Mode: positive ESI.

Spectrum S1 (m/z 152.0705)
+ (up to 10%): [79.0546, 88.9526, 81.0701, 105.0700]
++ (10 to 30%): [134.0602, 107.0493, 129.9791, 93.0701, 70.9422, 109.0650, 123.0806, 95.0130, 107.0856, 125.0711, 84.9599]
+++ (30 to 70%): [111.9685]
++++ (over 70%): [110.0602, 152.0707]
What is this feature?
Ion formula C8H10NO2+; adduct and structure open. Eluted at 8.3 min.
Peaks:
79.0546 = C6H7+
81.0701 = C6H9+
93.0701 = C7H9+
95.0130 = C5H3O2+
107.0493 = C7H7O+
109.0650 = C7H9O+
110.0602 = C6H8NO+
134.0602 = C8H8NO+
152.0707 = precursor
Structure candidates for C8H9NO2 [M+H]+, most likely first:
Acetaminophen, CC(=O)Nc1ccc(O)cc1 26%
something else 74%

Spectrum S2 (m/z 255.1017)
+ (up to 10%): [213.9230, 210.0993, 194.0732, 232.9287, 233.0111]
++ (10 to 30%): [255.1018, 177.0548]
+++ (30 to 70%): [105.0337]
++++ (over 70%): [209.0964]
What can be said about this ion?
Putatively Ketoprofen (C16H14O3, [M+H]+): CC(C(=O)O)c1cccc(C(=O)c2ccccc2)c1. Compound class: Benzenoids > Benzene and substituted derivatives. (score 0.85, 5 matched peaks). Eluted at 8.3 min.
Peaks:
105.0337 = C7H5O+ benzoyl
177.0548 = C10H9O3+ from *C(=O)c1cccc(C(C)C(=O)O)c1
209.0964 = C15H13O+
255.1018 = precursor

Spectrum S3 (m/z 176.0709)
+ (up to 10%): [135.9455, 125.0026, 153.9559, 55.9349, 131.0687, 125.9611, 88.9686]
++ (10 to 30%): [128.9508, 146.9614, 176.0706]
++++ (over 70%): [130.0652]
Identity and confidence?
Indole-3-acetic acid, O=C(O)Cc1c[nH]c2ccccc12; C10H9NO2, [M+H]+. No standard was run. Class: Indoles and derivatives. Eluted at 8.3 min.
Peaks:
130.0652 = C9H8N+ indolylmethyl (quinolinium)
176.0706 = precursor
Structure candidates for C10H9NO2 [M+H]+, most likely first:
Indole-3-acetic acid, O=C(O)Cc1c[nH]c2ccccc12 90%
something else 10%

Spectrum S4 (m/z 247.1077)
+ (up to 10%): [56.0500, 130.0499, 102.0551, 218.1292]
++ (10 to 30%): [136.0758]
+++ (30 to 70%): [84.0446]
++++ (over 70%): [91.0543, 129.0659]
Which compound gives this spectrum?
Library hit: Antineoplaston A10; C13H14N2O3; [M+H]+; O=C1CCC(NC(=O)Cc2ccccc2)C(=O)N1. Compound class: Organic acids and derivatives / Carboxylic acids and derivatives. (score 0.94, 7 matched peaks). Eluted at 8.3 min.
Peaks:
56.0500 = C3H6N+
84.0446 = C4H6NO+
91.0543 = C7H7+ benzyl/tropylium
129.0659 = C5H9N2O2+ from *NC1CCC(=O)NC1=O
136.0758 = C8H10NO+ from *NC(=O)Cc1ccccc1

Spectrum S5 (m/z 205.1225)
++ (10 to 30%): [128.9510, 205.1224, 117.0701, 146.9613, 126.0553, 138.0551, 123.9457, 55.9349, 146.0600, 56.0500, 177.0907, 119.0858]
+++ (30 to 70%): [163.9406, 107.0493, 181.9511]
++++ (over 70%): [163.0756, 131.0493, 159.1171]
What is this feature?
Ion formula C13H17O2+; adduct and structure open. Eluted at 8.4 min.
Peaks:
107.0493 = C7H7O+
117.0701 = C9H9+
119.0858 = C9H11+
131.0493 = C9H7O+
159.1171 = C12H15+
163.0756 = C10H11O2+
177.0907 = C11H13O2+
205.1224 = precursor

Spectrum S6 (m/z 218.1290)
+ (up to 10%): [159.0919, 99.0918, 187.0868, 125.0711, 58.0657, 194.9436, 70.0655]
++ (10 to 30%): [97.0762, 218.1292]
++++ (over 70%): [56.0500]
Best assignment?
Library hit: Noramidopyrine; C12H15N3O; [M+H]+; CNc1c(C)n(C)n(-c2ccccc2)c1=O. (Organoheterocyclic compounds / Azoles). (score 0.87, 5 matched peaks). Eluted at 8.4 min.
Peaks:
56.0500 = C3H6N+
58.0657 = C3H8N+
70.0655 = C4H8N+
97.0762 = C5H9N2+
159.0919 = C10H11N2+
218.1292 = precursor

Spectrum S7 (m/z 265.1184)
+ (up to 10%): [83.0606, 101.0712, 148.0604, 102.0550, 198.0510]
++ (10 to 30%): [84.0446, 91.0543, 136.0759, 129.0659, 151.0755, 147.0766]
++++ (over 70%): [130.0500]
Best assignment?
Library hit: Phenylacetylglutamine; C13H16N2O4; [M+H]+; NC(=O)CCC(NC(=O)Cc1ccccc1)C(=O)O. Class: Carboxylic acids and derivatives. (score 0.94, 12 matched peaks). Eluted at 8.4 min.
Peaks:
83.0606 = C4H7N2+
84.0446 = C4H6NO+
91.0543 = C7H7+ benzyl/tropylium
101.0712 = C4H9N2O+
102.0550 = C4H8NO2+
129.0659 = C5H9N2O2+
130.0500 = C5H8NO3+ from *C(CCC(N)=O)C(=O)O
136.0759 = C8H10NO+ from *NC(=O)Cc1ccccc1
147.0766 = C5H11N2O3+ from *NC(CCC(N)=O)C(=O)O

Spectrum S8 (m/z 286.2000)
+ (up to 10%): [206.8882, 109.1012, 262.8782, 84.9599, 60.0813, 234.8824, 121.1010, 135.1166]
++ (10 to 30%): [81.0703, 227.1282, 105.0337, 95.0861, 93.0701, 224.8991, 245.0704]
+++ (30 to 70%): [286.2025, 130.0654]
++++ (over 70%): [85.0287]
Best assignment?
acylcarnitine; CAR 8:1; C15H27NO4; [M+H]+. Double-bond position and branching are not determined. Eluted at 8.4 min.
Peaks:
60.0813 = C3H10N+
81.0703 = C6H9+
85.0287 = C4H5O2+
93.0701 = C7H9+
95.0861 = C7H11+
105.0337 = C7H5O+
109.1012 = C8H13+
121.1010 = C9H13+
130.0654 = C9H8N+
135.1166 = C10H15+
227.1282 = C12H19O4+
286.2025 = precursor

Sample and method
Organism or sample type: Homo sapiens
Instrument: Q Exactive
Preparation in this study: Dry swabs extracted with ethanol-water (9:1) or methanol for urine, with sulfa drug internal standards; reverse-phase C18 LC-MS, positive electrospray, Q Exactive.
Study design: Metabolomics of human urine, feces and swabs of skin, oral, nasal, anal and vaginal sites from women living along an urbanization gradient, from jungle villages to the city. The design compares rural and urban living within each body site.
Sample metadata: method: C18 positive ESI, Q Exactive; clinical group: healthy; extract: methanol; material: urine
Data set: Amerindians UrbanizationGradient
